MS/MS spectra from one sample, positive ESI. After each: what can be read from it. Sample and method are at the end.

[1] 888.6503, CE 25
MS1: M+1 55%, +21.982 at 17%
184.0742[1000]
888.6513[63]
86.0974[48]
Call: Lipid PC 44:7 (C52H90NO8P, [M+H]+); chains and positions are not fixed. tR 11.0 min.

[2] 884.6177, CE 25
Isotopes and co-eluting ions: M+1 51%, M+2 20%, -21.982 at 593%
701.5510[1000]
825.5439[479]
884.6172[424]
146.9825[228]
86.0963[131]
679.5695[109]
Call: Ion C50H88NNaO8P+, likely [M+Na]+ of C50H88NO8P; structure open. Class: Glycerophospholipids. tR 11.0 min.

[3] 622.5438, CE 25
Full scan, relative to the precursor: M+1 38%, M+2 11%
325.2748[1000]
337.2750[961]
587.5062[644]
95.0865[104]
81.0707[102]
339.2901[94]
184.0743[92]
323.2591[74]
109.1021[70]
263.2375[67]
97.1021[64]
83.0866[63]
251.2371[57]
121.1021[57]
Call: Head-group and chain ions give diacylglycerol: DG 17:1_18:2, C38H68O5, [M+NH4]+. tR 11.1 min.

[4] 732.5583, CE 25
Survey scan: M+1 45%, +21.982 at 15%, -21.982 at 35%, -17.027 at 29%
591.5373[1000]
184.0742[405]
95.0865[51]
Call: The ion is C40H79NO8P+. Class: Glycerophospholipids. tR 11.1 min.

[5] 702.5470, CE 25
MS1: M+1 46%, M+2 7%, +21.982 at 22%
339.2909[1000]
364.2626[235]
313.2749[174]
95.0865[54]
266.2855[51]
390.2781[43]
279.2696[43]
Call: The ion is C39H77NO7P+. Class: Glycerophospholipids. tR 11.1 min.

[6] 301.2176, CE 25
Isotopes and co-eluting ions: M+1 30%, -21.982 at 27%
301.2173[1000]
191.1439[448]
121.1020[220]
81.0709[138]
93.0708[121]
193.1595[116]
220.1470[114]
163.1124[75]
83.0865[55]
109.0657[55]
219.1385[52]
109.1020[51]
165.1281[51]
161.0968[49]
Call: The ion is C20H29O2+. tR 11.2 min.

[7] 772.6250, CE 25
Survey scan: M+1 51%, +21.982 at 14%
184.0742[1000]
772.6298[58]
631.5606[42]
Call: Lipid PC O-36:2 (C44H86NO7P, [M+H]+); chains and positions are not fixed. tR 11.2 min.

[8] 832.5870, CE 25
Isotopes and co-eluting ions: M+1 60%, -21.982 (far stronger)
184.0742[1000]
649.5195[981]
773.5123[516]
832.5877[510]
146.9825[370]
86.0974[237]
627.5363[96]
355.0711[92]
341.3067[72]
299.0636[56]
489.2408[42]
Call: The ion is C46H84NNaO8P+. Class: Glycerophospholipids. tR 11.3 min.

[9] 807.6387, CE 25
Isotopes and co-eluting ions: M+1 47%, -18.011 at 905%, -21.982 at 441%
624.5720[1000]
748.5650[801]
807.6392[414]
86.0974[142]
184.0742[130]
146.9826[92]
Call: Lipid SM 40:2;O2 (C45H89N2O6P, [M+Na]+); chains and positions are not fixed. tR 11.3 min.

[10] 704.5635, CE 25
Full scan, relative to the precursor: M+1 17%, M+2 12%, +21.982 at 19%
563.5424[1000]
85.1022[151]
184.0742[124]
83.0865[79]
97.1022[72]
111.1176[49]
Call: The ion is C39H79NO7P+. Class: Glycerophospholipids. tR 11.3 min.

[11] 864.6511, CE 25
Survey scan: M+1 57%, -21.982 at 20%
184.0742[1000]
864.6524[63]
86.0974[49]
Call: Ion C50H91NO8P+, likely [M+H]+ of C50H90NO8P; structure open. Class: Glycerophospholipids. tR 11.3 min.

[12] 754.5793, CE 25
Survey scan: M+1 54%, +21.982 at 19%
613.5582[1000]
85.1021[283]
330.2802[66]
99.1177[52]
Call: The ion is C43H81NO7P+. Class: Glycerophospholipids. tR 11.3 min.

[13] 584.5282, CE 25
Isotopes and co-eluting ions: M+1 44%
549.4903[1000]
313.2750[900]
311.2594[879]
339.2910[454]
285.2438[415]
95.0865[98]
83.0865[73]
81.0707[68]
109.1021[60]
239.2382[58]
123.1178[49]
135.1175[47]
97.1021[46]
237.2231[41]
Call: Lipid: DG 32:1 (C35H66O5, [M+NH4]+). tR 11.3 min.

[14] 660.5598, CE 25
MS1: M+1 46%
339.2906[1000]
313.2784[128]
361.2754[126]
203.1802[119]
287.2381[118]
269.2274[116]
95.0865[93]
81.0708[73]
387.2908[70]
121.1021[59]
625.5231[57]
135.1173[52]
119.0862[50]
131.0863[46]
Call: diacylglycerol; DG 38:5; C41H70O5; [M+NH4]+. Only the total of carbons and double bonds is known. tR 11.3 min.

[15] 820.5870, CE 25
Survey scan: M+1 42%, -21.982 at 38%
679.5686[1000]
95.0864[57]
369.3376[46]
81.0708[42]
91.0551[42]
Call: PE 42:6, C47H82NO8P, [M+H]+; phosphatidylethanolamine by its class-specific fragments. tR 11.4 min.

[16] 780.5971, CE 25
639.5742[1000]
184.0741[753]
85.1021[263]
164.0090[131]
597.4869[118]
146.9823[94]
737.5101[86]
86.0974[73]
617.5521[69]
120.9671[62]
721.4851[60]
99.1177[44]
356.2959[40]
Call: The ion is C45H83NO7P+. Class: Glycerophospholipids. tR 11.4 min.

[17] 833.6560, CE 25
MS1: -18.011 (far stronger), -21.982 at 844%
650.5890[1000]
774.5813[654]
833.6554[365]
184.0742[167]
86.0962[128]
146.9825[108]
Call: Ion C47H91N2NaO6P+, likely [M+Na]+ of C47H91N2O6P; structure open. Class: Sphingolipids. tR 11.4 min.

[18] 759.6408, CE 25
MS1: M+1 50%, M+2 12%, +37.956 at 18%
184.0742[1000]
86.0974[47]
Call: Lipid SM 38:1;O2 (C43H87N2O6P, [M+H]+); chains and positions are not fixed. tR 11.4 min.

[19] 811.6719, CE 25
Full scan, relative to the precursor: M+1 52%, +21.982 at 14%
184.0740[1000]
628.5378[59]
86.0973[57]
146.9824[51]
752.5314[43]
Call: Lipid SM 42:3;O2 (C47H91N2O6P, [M+H]+); chains and positions are not fixed. tR 11.4 min.

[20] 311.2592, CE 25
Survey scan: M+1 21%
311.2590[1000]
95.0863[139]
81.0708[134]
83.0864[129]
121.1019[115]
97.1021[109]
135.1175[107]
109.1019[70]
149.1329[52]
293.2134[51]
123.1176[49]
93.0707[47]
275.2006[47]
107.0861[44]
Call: The ion is C19H35O3+. Class: Glycerolipids. tR 11.4 min.

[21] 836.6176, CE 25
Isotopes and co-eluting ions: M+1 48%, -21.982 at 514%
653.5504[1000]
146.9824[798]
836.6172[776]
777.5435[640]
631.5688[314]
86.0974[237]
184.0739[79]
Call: Lipid PC 38:2 (C46H88NO8P, [M+Na]+); chains and positions are not fixed. This ion alone may not settle the call. tR 11.5 min.

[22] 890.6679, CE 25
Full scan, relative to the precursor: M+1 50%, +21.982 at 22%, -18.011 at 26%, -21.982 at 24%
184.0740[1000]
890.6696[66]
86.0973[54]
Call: [M+H]+ of PC 44:6, C52H92NO8P (rule-based lipid annotation). tR 11.5 min.

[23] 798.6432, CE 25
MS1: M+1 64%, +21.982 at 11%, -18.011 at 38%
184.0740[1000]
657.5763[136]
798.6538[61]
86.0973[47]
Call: [M+H]+ of PC O-38:3, C46H88NO7P (rule-based lipid annotation). tR 11.5 min.

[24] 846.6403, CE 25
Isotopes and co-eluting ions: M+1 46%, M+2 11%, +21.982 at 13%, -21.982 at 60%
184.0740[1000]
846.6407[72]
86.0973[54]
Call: Level 3: PC O-42:7 | C50H88NO7P | [M+H]+. Only the total of carbons and double bonds is known. tR 11.5 min.

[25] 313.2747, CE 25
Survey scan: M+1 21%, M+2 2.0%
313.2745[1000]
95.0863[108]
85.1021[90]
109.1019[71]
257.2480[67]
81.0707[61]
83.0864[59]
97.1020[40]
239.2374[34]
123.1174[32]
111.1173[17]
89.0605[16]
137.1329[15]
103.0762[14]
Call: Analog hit: MG 14:0 | [M+H-H2O]+ | delta +28.0313 | +C2H4. (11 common, 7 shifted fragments) That gives C19H37O3+. The formula is firmer than the structure. tR 11.5 min.

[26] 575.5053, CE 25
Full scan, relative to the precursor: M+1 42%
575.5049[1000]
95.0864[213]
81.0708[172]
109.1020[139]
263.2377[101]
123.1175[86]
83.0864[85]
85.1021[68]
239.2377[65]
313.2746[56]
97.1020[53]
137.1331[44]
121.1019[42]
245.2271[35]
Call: Ion C37H67O4+, likely [M+H-H2O]+ of C37H68O5; structure open. Class: Glycerolipids. tR 11.5 min.

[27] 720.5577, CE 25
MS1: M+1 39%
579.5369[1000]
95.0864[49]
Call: [M+H]+ of PE 34:0, C39H78NO8P (rule-based lipid annotation). tR 11.6 min.

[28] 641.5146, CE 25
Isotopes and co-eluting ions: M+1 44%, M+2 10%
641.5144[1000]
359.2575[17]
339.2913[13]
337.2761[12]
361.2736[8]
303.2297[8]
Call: Ion C39H70NaO5+, likely [M+Na]+ of C39H70O5; structure open. Class: Glycerolipids. tR 11.6 min.

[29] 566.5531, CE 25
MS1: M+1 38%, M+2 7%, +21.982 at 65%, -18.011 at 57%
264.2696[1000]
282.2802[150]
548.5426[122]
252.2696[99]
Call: ceramide; Cer 18:1;O2/18:0; C36H71NO3; [M+H]+. tR 11.6 min.

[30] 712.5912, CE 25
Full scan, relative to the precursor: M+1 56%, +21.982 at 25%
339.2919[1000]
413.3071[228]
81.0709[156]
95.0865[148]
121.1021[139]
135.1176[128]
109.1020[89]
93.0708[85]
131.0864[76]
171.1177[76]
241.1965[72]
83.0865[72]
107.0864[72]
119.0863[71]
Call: [M+NH4]+ of DG 18:1_24:6, C45H74O5 (rule-based lipid annotation). tR 11.7 min.

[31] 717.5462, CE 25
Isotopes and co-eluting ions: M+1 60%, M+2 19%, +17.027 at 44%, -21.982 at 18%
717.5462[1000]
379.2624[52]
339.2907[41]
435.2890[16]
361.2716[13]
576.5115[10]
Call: Tentative composition C45H74NaO5+. tR 11.7 min.

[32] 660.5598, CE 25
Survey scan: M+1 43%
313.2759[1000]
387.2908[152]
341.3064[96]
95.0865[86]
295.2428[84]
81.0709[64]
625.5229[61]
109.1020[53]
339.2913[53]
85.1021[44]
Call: [M+NH4]+ of DG 16:0_22:5, C41H70O5 (rule-based lipid annotation). tR 11.7 min.

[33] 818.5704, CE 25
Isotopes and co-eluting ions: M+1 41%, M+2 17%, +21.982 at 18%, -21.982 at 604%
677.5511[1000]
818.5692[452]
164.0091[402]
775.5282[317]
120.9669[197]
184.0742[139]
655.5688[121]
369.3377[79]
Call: The ion is C45H82NNaO8P+. Class: Glycerophospholipids. tR 11.7 min.

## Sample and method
MS platform: Thermo Q Exactive Plus Orbitrap
Run type: pooled QC
Method: positive mode, reversed phase C18
Run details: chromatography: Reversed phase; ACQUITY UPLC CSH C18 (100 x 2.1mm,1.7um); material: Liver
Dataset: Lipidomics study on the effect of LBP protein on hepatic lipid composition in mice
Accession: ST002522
